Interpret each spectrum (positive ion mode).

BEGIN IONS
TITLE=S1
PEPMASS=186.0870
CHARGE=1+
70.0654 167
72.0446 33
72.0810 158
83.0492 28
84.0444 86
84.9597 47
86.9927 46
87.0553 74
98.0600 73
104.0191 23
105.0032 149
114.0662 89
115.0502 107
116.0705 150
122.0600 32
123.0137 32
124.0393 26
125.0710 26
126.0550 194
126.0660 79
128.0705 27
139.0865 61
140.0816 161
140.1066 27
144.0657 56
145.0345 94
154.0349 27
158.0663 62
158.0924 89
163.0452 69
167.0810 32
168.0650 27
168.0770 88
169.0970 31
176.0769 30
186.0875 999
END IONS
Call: C7H12N3O3+; most likely C7H11N3O3 as [M+H]+. No structure assigned. (p = 0.84). Eluted at 20 s.
Fragment ions: 186.0875 C7H12N3O3+ (precursor); 168.0770 C7H10N3O2+ (loss of H2O); 158.0924 C6H12N3O2+ (loss of CO); 144.0657 C6H10NO3+ (loss of CH2N2); 140.0816 C6H10N3O+ (loss of CH2O2); 128.0705 C6H10NO2+ (loss of CH2N2O); 126.0660 C5H8N3O+ (loss of C2H4O2); 126.0550 C6H8NO2+ (loss of CH4N2O); 125.0710 C6H9N2O+ (loss of CH3NO2); 124.0393 C6H6NO2+ (loss of CH6N2O); 116.0705 C5H10NO2+ (loss of C2H2N2O); 115.0502 C4H7N2O2+ (loss of C3H5NO); 114.0662 C4H8N3O+ (loss of C3H4O2); 98.0600 C5H8NO+ (loss of C2H4N2O2); 87.0553 C3H7N2O+ (loss of C4H5NO2); 84.0444 C4H6NO+; 83.0492 C5H7O+; 72.0810 C4H10N+; 72.0446 C3H6NO+; 70.0654 C4H8N+

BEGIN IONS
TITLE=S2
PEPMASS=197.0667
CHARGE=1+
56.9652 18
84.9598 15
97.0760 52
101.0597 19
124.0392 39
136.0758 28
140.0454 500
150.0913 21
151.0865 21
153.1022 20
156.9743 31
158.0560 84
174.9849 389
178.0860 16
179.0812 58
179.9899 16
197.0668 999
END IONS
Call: C7H9N4O3+; most likely C7H8N4O3 as [M+H]+. No structure assigned. (p = 0.91). Eluted at 37 s.
Structure candidates for C7H8N4O3 [M+H]+, most likely first: 1,7-dimethyluric acid, Cn1c(=O)[nH]c2[nH]c(=O)n(C)c2c1=O 28%; 1,9-dimethyluric acid, Cn1c(=O)[nH]c2c([nH]c(=O)n2C)c1=O 8%; 8-(hydroxymethyl)-1-methyl-3,7-dihydropurine-2,6-dione, Cn1c(=O)[nH]c2nc(CO)[nH]c2c1=O 5%; not listed 59%
Fragment ions: 197.0668 C7H9N4O3+ (precursor); 158.0560 C5H8N3O3+ (loss of C2HN); 140.0454 C5H6N3O2+ (loss of C2H3NO); 124.0392 C6H6NO2+ (loss of CH3N3O); 97.0760 C5H9N2+ (loss of C2N2O3)

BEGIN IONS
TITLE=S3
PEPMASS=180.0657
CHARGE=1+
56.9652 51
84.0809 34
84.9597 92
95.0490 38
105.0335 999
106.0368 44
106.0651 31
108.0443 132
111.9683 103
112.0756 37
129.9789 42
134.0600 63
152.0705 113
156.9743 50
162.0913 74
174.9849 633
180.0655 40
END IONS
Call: C9H10NO3+; most likely C9H9NO3 as [M+H]+. No structure assigned. Likely class: Benzene and substituted derivatives. (p = 0.97). Eluted at 73 s.
Structure candidates for C9H9NO3 [M+H]+, most likely first: Hippuric acid, O=C(O)CNC(=O)c1ccccc1 40%; not listed 60%
Fragment ions: 180.0655 C9H10NO3+ (precursor); 152.0705 C8H10NO2+ (loss of CO); 134.0600 C8H8NO+ (loss of CH2O2); 108.0443 C6H6NO+ (loss of C3H4O2); 105.0335 C7H5O+ (loss of C2H5NO2)

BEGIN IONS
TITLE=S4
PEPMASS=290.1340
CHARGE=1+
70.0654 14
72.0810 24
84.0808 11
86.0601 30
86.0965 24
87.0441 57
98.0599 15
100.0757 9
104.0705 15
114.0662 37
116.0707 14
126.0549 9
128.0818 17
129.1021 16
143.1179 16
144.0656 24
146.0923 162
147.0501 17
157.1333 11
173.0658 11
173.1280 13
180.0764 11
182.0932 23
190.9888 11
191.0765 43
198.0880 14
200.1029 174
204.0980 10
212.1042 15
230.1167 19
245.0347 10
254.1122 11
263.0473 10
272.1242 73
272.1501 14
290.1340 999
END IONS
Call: Ion formula C11H20N3O6+; adduct and structure open. (p = 0.93). Eluted at 22 s.
Fragment ions: 290.1340 C11H20N3O6+ (precursor); 272.1242 C11H18N3O5+ (loss of H2O); 254.1122 C11H16N3O4+ (loss of 2 H2O); 204.0980 C7H14N3O4+ (loss of C4H6O2); 200.1029 C8H14N3O3+ (loss of C3H6O3); 198.0880 C8H12N3O3+ (loss of C3H8O3); 182.0932 C8H12N3O2+; 180.0764 C8H10N3O2+; 173.1280 C8H17N2O2+; 157.1333 C8H17N2O+; 146.0923 C5H12N3O2+; 144.0656 C6H10NO3+; 143.1179 C7H15N2O+; 129.1021 C6H13N2O+; 128.0818 C5H10N3O+; 126.0549 C6H8NO2+; 116.0707 C5H10NO2+; 114.0662 C4H8N3O+; 104.0705 C4H10NO2+; 100.0757 C5H10NO+; 98.0599 C5H8NO+; 87.0441 C4H7O2+; 86.0965 C5H12N+; 86.0601 C4H8NO+; 84.0808 C5H10N+; 72.0810 C4H10N+; 70.0654 C4H8N+

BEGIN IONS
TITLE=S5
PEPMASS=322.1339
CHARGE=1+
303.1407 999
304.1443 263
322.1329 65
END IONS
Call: Not annotated. Eluted at 65 s.

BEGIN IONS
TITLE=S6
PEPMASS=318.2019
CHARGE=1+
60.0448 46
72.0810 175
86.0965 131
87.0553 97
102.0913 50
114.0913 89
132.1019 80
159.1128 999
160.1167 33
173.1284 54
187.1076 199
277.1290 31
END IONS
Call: C14H28N3O5+; most likely C14H27N3O5 as [M+H]+. No structure assigned. Likely class: Carboxylic acids and derivatives. (p = 0.98). Eluted at 123 s.
Structure candidates for C14H27N3O5 [M+H]+, most likely first: Ser-Val-Leu, CC(C)CC(NC(=O)C(NC(=O)C(N)CO)C(C)C)C(=O)O 15%; Ser-Val-Ile, CCC(C)C(NC(=O)C(NC(=O)C(N)CO)C(C)C)C(=O)O 12%; not listed 73%
Fragment ions: 187.1076 C8H15N2O3+; 173.1284 C8H17N2O2+; 159.1128 C7H15N2O2+; 132.1019 C6H14NO2+; 114.0913 C6H12NO+; 102.0913 C5H12NO+; 87.0553 C3H7N2O+; 86.0965 C5H12N+; 72.0810 C4H10N+; 60.0448 C2H6NO+

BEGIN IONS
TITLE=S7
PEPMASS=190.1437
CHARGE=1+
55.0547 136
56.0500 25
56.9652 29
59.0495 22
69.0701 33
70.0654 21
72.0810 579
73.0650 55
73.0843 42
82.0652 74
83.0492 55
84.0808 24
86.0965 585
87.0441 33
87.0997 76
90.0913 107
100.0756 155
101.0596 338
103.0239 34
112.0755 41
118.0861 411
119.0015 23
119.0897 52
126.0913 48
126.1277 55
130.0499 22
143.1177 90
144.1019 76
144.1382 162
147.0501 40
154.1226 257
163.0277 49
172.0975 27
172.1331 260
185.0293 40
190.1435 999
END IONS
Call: C9H20NO3+; most likely C9H19NO3 as [M+H]+. No structure assigned. (p = 0.95). Eluted at 24 s.
Structure candidates for C9H19NO3 [M+H]+, most likely first: CC(O)C(C)NCCCCC(=O)O (in silico) 8%; 5-(4-hydroxybutylamino)pentanoic acid, O=C(O)CCCCNCCCCO 7%; not listed 85%
Fragment ions: 190.1435 C9H20NO3+ (precursor); 172.1331 C9H18NO2+ (loss of H2O); 154.1226 C9H16NO+ (loss of 2 H2O); 144.1382 C8H18NO+ (loss of CH2O2); 144.1019 C7H14NO2+ (loss of C2H6O); 126.1277 C8H16N+ (loss of CH2O2 + H2O); 126.0913 C7H12NO+ (loss of C2H8O2); 118.0861 C5H12NO2+ (loss of C4H8O); 112.0755 C6H10NO+ (loss of C3H10O2); 101.0596 C5H9O2+ (loss of C4H11NO); 100.0756 C5H10NO+ (loss of C4H10O2); 90.0913 C4H12NO+; 87.0441 C4H7O2+; 86.0965 C5H12N+; 84.0808 C5H10N+; 83.0492 C5H7O+; 82.0652 C5H8N+; 73.0650 C4H9O+; 72.0810 C4H10N+; 69.0701 C5H9+; 56.0500 C3H6N+; 55.0547 C4H7+

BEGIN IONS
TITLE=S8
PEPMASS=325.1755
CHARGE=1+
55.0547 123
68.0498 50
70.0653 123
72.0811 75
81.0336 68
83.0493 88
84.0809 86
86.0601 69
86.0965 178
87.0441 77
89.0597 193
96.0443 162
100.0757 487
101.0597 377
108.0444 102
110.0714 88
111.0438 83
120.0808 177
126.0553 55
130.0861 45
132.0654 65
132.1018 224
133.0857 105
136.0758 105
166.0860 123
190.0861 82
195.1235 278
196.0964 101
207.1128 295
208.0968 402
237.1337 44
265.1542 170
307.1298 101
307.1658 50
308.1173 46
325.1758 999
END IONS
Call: Tentative composition C16H25N2O5+. (p = 0.61). Eluted at 29 s.
Fragment ions: 325.1758 C16H25N2O5+ (precursor); 307.1658 C16H23N2O4+ (loss of H2O); 265.1542 C14H21N2O3+ (loss of C2H4O2); 208.0968 C11H14NO3+; 207.1128 C11H15N2O2+; 196.0964 C10H14NO3+; 195.1235 C8H19O5+; 190.0861 C11H12NO2+; 166.0860 C9H12NO2+; 136.0758 C8H10NO+; 132.1018 C6H14NO2+; 132.0654 C5H10NO3+; 130.0861 C6H12NO2+; 126.0553 C6H8NO2+; 120.0808 C8H10N+; 111.0438 C6H7O2+; 108.0444 C6H6NO+; 101.0597 C5H9O2+; 100.0757 C5H10NO+; 96.0443 C5H6NO+; 89.0597 C4H9O2+; 87.0441 C4H7O2+; 86.0965 C5H12N+; 86.0601 C4H8NO+; 84.0809 C5H10N+; 83.0493 C5H7O+; 81.0336 C5H5O+; 72.0811 C4H10N+; 70.0653 C4H8N+; 68.0498 C4H6N+; 55.0547 C4H7+

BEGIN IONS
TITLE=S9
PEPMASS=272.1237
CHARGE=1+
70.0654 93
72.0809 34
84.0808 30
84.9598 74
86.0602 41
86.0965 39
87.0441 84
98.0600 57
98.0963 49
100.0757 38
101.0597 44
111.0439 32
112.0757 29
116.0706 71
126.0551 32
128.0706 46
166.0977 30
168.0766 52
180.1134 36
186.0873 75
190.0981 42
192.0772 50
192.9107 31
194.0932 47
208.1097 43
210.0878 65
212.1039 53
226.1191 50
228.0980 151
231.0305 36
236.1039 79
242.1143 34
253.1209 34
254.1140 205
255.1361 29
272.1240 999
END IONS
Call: Ion formula C11H18N3O5+; adduct and structure open. (p = 0.99). Eluted at 24 s.
Fragment ions: 272.1240 C11H18N3O5+ (precursor); 254.1140 C11H16N3O4+ (loss of H2O); 242.1143 C10H16N3O4+ (loss of CH2O); 236.1039 C11H14N3O3+ (loss of 2 H2O); 228.0980 C9H14N3O4+ (loss of C2H4O); 226.1191 C10H16N3O3+ (loss of CH2O2); 210.0878 C9H12N3O3+ (loss of C2H6O2); 194.0932 C9H12N3O2+ (loss of C2H6O3); 192.0772 C9H10N3O2+ (loss of C2H8O3); 190.0981 C10H12N3O+ (loss of CH6O4); 186.0873 C7H12N3O3+ (loss of C4H6O2); 180.1134 C9H14N3O+ (loss of C2H4O4); 168.0766 C7H10N3O2+; 166.0977 C8H12N3O+; 128.0706 C6H10NO2+; 126.0551 C6H8NO2+; 116.0706 C5H10NO2+; 112.0757 C6H10NO+; 111.0439 C6H7O2+; 101.0597 C5H9O2+; 100.0757 C5H10NO+; 98.0963 C6H12N+; 98.0600 C5H8NO+; 87.0441 C4H7O2+; 86.0965 C5H12N+; 86.0602 C4H8NO+; 84.0808 C5H10N+; 72.0809 C4H10N+; 70.0654 C4H8N+

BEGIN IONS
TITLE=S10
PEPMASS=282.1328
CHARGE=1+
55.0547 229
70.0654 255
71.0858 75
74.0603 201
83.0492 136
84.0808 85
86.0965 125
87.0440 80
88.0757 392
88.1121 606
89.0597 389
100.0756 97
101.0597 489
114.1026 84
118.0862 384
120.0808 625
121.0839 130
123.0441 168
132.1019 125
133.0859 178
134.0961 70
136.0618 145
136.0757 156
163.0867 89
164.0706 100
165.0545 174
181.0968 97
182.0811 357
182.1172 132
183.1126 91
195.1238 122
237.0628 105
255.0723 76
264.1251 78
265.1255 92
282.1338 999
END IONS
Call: Tentative composition C14H20NO5+. (p = 0.71). Eluted at 28 s.
Fragment ions: 282.1338 C14H20NO5+ (precursor); 182.1172 C10H16NO2+; 182.0811 C9H12NO3+; 165.0545 C9H9O3+; 164.0706 C9H10NO2+; 136.0757 C8H10NO+; 134.0961 C9H12N+; 132.1019 C6H14NO2+; 123.0441 C7H7O2+; 120.0808 C8H10N+; 118.0862 C5H12NO2+; 101.0597 C5H9O2+; 100.0756 C5H10NO+; 89.0597 C4H9O2+; 88.1121 C5H14N+; 88.0757 C4H10NO+; 87.0440 C4H7O2+; 86.0965 C5H12N+; 84.0808 C5H10N+; 83.0492 C5H7O+; 74.0603 C3H8NO+; 71.0858 C5H11+; 70.0654 C4H8N+; 55.0547 C4H7+

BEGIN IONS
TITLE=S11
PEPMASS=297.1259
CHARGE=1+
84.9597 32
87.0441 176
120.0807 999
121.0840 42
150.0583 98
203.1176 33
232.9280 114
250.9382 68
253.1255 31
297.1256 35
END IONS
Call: C14H20N2O3S, [M+H]+: H-Phe-Met-OH or an isomer (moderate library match). c1cccc(CC(N)C(=O)NC(CCSC)C(=O)O)c1. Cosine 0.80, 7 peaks. Eluted at 135 s.
Fragment ions: 297.1256 C14H21N2O3S+ (precursor); 203.1176 C12H15N2O+ (loss of C2H6O2S); 150.0583 C5H12NO2S+; 120.0807 C8H10N+

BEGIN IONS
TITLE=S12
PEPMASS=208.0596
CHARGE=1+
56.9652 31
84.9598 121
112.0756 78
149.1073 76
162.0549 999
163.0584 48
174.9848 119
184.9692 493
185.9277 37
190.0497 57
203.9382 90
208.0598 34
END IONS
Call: C10H10NO4+; most likely C10H9NO4 as [M+H]+. No structure assigned. (p = 0.93). Eluted at 84 s.
Structure candidates for C10H9NO4 [M+H]+, most likely first: 2-(6-hydroxy-2-oxo-1,3-dihydroindol-3-yl)acetic acid, O=C(O)CC1C(=O)Nc2cc(O)ccc21 15%; 2-(5-hydroxy-2-oxo-1,3-dihydroindol-3-yl)acetic acid, O=C(O)CC1C(=O)Nc2ccc(O)cc21 (in silico) 7%; 2-(7-hydroxy-2-oxo-1,3-dihydroindol-3-yl)acetic acid, O=C(O)CC1C(=O)Nc2c(O)cccc21 4%; not listed 74%
Fragment ions: 208.0598 C10H10NO4+ (precursor); 190.0497 C10H8NO3+ (loss of H2O); 162.0549 C9H8NO2+ (loss of CH2O2)

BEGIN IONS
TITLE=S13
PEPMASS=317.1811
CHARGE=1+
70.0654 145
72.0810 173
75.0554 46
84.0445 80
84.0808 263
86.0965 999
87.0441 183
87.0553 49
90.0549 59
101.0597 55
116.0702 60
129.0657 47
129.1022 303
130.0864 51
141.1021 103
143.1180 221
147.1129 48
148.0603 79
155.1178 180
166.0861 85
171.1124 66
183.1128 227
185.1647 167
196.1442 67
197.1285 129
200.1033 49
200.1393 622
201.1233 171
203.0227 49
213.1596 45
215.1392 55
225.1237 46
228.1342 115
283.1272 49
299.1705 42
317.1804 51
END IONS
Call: C13H25N4O5+; most likely C13H24N4O5 as [M+H]+. No structure assigned. (p = 0.97). Eluted at 33 s.
Fragment ions: 317.1804 C13H25N4O5+ (precursor); 299.1705 C13H23N4O4+ (loss of H2O); 228.1342 C10H18N3O3+ (loss of C3H7NO2); 225.1237 C11H17N2O3+ (loss of C2H8N2O2); 215.1392 C10H19N2O3+; 213.1596 C11H21N2O2+; 201.1233 C9H17N2O3+; 200.1393 C9H18N3O2+; 200.1033 C8H14N3O3+; 197.1285 C10H17N2O2+; 196.1442 C10H18N3O+; 185.1647 C10H21N2O+; 183.1128 C9H15N2O2+; 171.1124 C8H15N2O2+; 166.0861 C9H12NO2+; 155.1178 C8H15N2O+; 148.0603 C5H10NO4+; 147.1129 C6H15N2O2+; 143.1180 C7H15N2O+; 141.1021 C7H13N2O+; 130.0864 C6H12NO2+; 129.1022 C6H13N2O+; 129.0657 C5H9N2O2+; 116.0702 C5H10NO2+; 101.0597 C5H9O2+; 90.0549 C3H8NO2+; 87.0553 C3H7N2O+; 87.0441 C4H7O2+; 86.0965 C5H12N+; 84.0808 C5H10N+; 84.0445 C4H6NO+; 75.0554 C2H7N2O+; 72.0810 C4H10N+; 70.0654 C4H8N+

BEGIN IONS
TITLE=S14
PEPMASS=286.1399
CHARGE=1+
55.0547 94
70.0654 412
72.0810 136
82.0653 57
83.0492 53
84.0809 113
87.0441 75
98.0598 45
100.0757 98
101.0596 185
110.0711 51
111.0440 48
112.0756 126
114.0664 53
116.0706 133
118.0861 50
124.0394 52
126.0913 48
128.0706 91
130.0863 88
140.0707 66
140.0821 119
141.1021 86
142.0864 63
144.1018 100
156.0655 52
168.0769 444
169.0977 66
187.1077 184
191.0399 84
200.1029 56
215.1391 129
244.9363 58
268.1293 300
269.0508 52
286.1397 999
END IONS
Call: Tentative composition C12H20N3O5+. (p = 0.59). Eluted at 27 s.
Fragment ions: 286.1397 C12H20N3O5+ (precursor); 268.1293 C12H18N3O4+ (loss of H2O); 215.1391 C10H19N2O3+ (loss of C2HNO2); 200.1029 C8H14N3O3+ (loss of C4H6O2); 187.1077 C8H15N2O3+ (loss of C4H5NO2); 169.0977 C8H13N2O2+; 168.0769 C7H10N3O2+; 156.0655 C7H10NO3+; 144.1018 C7H14NO2+; 142.0864 C7H12NO2+; 141.1021 C7H13N2O+; 140.0821 C6H10N3O+; 140.0707 C7H10NO2+; 130.0863 C6H12NO2+; 128.0706 C6H10NO2+; 126.0913 C7H12NO+; 124.0394 C6H6NO2+; 118.0861 C5H12NO2+; 116.0706 C5H10NO2+; 114.0664 C4H8N3O+; 112.0756 C6H10NO+; 111.0440 C6H7O2+; 110.0711 C5H8N3+; 101.0596 C5H9O2+; 100.0757 C5H10NO+; 98.0598 C5H8NO+; 87.0441 C4H7O2+; 84.0809 C5H10N+; 83.0492 C5H7O+; 82.0653 C5H8N+; 72.0810 C4H10N+; 70.0654 C4H8N+; 55.0547 C4H7+

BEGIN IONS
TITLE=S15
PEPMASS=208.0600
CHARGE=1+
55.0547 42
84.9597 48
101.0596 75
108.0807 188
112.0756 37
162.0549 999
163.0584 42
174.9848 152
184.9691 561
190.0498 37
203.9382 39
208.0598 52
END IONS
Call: C10H10NO4+; most likely C10H9NO4 as [M+H]+. No structure assigned. (p = 0.93). Eluted at 39 s.
Structure candidates for C10H9NO4 [M+H]+, most likely first: 2-(6-hydroxy-2-oxo-1,3-dihydroindol-3-yl)acetic acid, O=C(O)CC1C(=O)Nc2cc(O)ccc21 15%; 2-(5-hydroxy-2-oxo-1,3-dihydroindol-3-yl)acetic acid, O=C(O)CC1C(=O)Nc2ccc(O)cc21 (in silico) 7%; 2-(7-hydroxy-2-oxo-1,3-dihydroindol-3-yl)acetic acid, O=C(O)CC1C(=O)Nc2c(O)cccc21 4%; not listed 74%
Fragment ions: 208.0598 C10H10NO4+ (precursor); 162.0549 C9H8NO2+ (loss of CH2O2); 108.0807 C7H10N+ (loss of C3O4); 55.0547 C4H7+

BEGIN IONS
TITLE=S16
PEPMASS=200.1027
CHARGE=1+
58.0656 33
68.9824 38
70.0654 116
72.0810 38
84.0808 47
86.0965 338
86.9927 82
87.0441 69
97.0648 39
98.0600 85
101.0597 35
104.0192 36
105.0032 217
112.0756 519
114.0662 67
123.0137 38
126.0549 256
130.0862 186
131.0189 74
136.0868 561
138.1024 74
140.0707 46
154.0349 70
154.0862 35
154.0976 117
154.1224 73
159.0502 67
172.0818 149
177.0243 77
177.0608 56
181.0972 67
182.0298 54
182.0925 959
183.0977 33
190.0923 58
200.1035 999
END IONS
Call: Ion formula C8H14N3O3+; adduct and structure open. (p = 0.98). Eluted at 22 s.
Fragment ions: 200.1035 C8H14N3O3+ (precursor); 182.0925 C8H12N3O2+ (loss of H2O); 154.0976 C7H12N3O+ (loss of CH2O2); 140.0707 C7H10NO2+ (loss of CH4N2O); 138.1024 C7H12N3+ (loss of CH2O3); 136.0868 C7H10N3+ (loss of CH2O2 + H2O); 130.0862 C6H12NO2+ (loss of C2H2N2O); 126.0549 C6H8NO2+ (loss of C2H6N2O); 114.0662 C4H8N3O+ (loss of C4H6O2); 112.0756 C6H10NO+ (loss of C2H4N2O2); 98.0600 C5H8NO+; 97.0648 C6H9O+; 87.0441 C4H7O2+; 86.0965 C5H12N+; 84.0808 C5H10N+; 70.0654 C4H8N+

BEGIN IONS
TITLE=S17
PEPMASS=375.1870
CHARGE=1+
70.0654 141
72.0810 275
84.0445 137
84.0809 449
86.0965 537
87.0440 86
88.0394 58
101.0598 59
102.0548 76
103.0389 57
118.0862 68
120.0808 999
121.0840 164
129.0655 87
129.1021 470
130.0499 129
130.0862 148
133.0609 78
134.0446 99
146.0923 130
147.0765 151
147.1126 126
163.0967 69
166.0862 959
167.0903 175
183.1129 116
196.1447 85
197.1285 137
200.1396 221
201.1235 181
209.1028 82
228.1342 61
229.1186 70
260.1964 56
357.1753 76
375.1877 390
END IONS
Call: C15H27N4O7+; most likely C15H26N4O7 as [M+H]+. No structure assigned. (p = 0.97). Eluted at 27 s.
Fragment ions: 375.1877 C15H27N4O7+ (precursor); 357.1753 C15H25N4O6+ (loss of H2O); 260.1964 C12H26N3O3+; 229.1186 C10H17N2O4+; 228.1342 C10H18N3O3+; 201.1235 C9H17N2O3+; 200.1396 C9H18N3O2+; 197.1285 C10H17N2O2+; 196.1447 C10H18N3O+; 183.1129 C9H15N2O2+; 166.0862 C9H12NO2+; 163.0967 C7H15O4+; 147.1126 C6H15N2O2+; 147.0765 C5H11N2O3+; 146.0923 C5H12N3O2+; 134.0446 C4H8NO4+; 133.0609 C4H9N2O3+; 130.0862 C6H12NO2+; 130.0499 C5H8NO3+; 129.1021 C6H13N2O+; 129.0655 C5H9N2O2+; 120.0808 C8H10N+; 118.0862 C5H12NO2+; 103.0389 C4H7O3+; 102.0548 C4H8NO2+; 101.0598 C5H9O2+; 88.0394 C3H6NO2+; 87.0440 C4H7O2+; 86.0965 C5H12N+; 84.0809 C5H10N+; 84.0445 C4H6NO+; 72.0810 C4H10N+; 70.0654 C4H8N+

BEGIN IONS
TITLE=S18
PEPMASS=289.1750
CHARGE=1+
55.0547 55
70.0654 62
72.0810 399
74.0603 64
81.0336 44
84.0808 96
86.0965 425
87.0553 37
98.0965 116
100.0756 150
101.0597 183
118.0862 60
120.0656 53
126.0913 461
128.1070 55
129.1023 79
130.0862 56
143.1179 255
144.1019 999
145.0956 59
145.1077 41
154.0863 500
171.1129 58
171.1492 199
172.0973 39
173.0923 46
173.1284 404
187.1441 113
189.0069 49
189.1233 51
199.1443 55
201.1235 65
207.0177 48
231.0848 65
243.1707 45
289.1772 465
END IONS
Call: C13H25N2O5+; most likely C13H24N2O5 as [M+H]+. No structure assigned. (p = 0.92). Eluted at 30 s.
Fragment ions: 289.1772 C13H25N2O5+ (precursor); 243.1707 C12H23N2O3+ (loss of CH2O2); 201.1235 C9H17N2O3+ (loss of C4H8O2); 199.1443 C10H19N2O2+ (loss of C3H6O3); 189.1233 C8H17N2O3+; 187.1441 C9H19N2O2+; 173.1284 C8H17N2O2+; 173.0923 C7H13N2O3+; 171.1492 C9H19N2O+; 171.1129 C8H15N2O2+; 154.0863 C8H12NO2+; 144.1019 C7H14NO2+; 143.1179 C7H15N2O+; 130.0862 C6H12NO2+; 129.1023 C6H13N2O+; 128.1070 C7H14NO+; 126.0913 C7H12NO+; 120.0656 C4H10NO3+; 118.0862 C5H12NO2+; 101.0597 C5H9O2+; 100.0756 C5H10NO+; 98.0965 C6H12N+; 86.0965 C5H12N+; 84.0808 C5H10N+; 81.0336 C5H5O+; 74.0603 C3H8NO+; 72.0810 C4H10N+; 70.0654 C4H8N+; 55.0547 C4H7+

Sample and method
Sample origin: Homo sapiens
Instrument: Q Exactive
Study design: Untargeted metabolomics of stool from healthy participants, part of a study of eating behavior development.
Clinical group: healthy
Method: C18 RP-UHPLC, Q Exactive, positive mode
Extract: ethanol-water (9:1)
Material: stool
Title: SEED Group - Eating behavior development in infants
Tags: Metabolomics
